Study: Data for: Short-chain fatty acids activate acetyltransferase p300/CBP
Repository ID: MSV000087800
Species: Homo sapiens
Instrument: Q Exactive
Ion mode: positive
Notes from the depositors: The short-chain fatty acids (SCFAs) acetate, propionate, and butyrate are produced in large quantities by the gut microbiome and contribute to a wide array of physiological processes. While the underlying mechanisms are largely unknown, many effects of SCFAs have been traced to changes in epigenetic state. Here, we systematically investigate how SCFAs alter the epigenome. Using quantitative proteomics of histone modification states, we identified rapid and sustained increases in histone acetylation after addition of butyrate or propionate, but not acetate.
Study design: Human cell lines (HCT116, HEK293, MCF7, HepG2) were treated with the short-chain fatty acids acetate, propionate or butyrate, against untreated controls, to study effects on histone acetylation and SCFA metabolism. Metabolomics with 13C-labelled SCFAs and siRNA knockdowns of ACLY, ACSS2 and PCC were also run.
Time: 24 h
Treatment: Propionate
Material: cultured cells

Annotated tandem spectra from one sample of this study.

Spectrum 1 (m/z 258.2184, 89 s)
# INTENSE
258.2184 [C13H28N3O2+ (precursor)] 100.0765 [C5H10NO+] 128.1075 [C7H14NO+] 114.0920 [C6H12NO+]
# MODERATE
241.1915 [C13H25N2O2+] 142.1232 [C8H16NO+]
# FAINT
200.1288 172.1084 [C7H14N3O2+] 242.1505 70.0661 [C4H8N+] 101.0797 58.0662 [C3H8N+] 171.1495 [C9H19N2O+] 199.1449 [C10H19N2O2+]
Best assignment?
Ion C13H28N3O2+, likely [M+H]+ of C13H27N3O2; structure open. Estimated probability 0.84.
Chance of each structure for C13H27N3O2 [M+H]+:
CCCC(=O)NCCCCNCCCNC(C)=O (in silico) 0.12
CCCC(=O)NCCCNCCCCNC(C)=O (in silico) 0.07
something else 0.81

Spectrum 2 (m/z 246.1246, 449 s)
# INTENSE
186.1034 [C11H12N3+] 214.0983 [C12H12N3O+]
# MODERATE
246.1244 [C13H16N3O2+ (precursor)] 196.0878 [C12H10N3+] 160.0874 [C9H10N3+] 215.1019 187.1069 144.0688
# FAINT
143.0606 [C9H7N2+] 172.0873 145.0766 197.0916
What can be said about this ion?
Ion C13H16N3O2+, likely [M+H]+ of C13H15N3O2; structure open. Estimated probability 1.00.
Chance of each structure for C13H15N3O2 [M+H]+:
COC(C)C(=O)NNc1ccc2ccccc2n1 (in silico) 0.08
COC(C)C(=O)NNC=C1C=Nc2ccccc21 (in silico) 0.04
something else 0.88

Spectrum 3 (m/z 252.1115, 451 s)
# INTENSE
252.1114 [C13H15N3NaO+ (precursor)]
# MODERATE
112.0764 [C6H10NO+] 70.0661 [C4H8N+]
# FAINT
193.0836 98.9849 235.0419 211.0541 59.0501 [C3H7O+] 249.9108 111.8926
Identity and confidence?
Ion C13H15N3NaO+, likely [M+Na]+ of C13H15N3O; structure open. Another ion of the same compound would help confirm this. Estimated probability 0.92.

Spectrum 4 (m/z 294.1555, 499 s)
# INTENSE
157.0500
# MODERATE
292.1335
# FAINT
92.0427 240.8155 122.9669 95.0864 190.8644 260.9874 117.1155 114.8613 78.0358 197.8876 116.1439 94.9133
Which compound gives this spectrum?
The ion is C12H24NO7+. Estimated probability 0.99.
Chance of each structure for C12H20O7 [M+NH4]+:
Triethyl citrate, CCOC(=O)CC(O)(CC(=O)OCC)C(=O)OCC 0.19
something else 0.81

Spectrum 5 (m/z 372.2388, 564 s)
# INTENSE
249.1858 [C16H25O2+] 221.1180 57.0710 [C4H9+] 277.1808 [C17H25O3+] 193.1231 [C12H17O2+]
# MODERATE
267.1963 [C16H27O3+] 235.1699 [C15H23O2+] 231.1751 [C16H23O+] 137.0602 [C8H9O2+] 175.1122 [C12H15O+] 165.1281 [C11H17O+] 250.1889 239.1278 [C13H19O4+] 151.1485 [C11H19+]
Best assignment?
Ion C19H34NO6+, likely [M+NH4]+ of C19H30O6; structure open. Estimated probability 0.93.

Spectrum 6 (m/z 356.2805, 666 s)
# INTENSE
121.0654 [C8H9O+] 165.0915 [C10H13O2+] 57.0710 [C4H9+] 227.1286 [C12H19O4+] 89.0606
# MODERATE
133.0864 69.0710 [C5H9+] 139.0759 [C8H11O2+] 95.0864 [C7H11+] 97.1020 [C7H13+] 109.1018 [C8H13+] 122.0686 81.0708 [C6H9+] 166.0949
Which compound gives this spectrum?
Ion C20H38NO4+, likely [M+NH4]+ of C20H34O4; structure open. Estimated probability 0.98.
Chance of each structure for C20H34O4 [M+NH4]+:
CC(C)(C)CC(C)(C)c1ccc(OCCOCCOCCO)cc1 0.44
2-[2-[2-(2,6-ditert-butylphenoxy)ethoxy]ethoxy]ethanol, CC(C)(C)c1cccc(C(C)(C)C)c1OCCOCCOCCO 0.06
something else 0.50
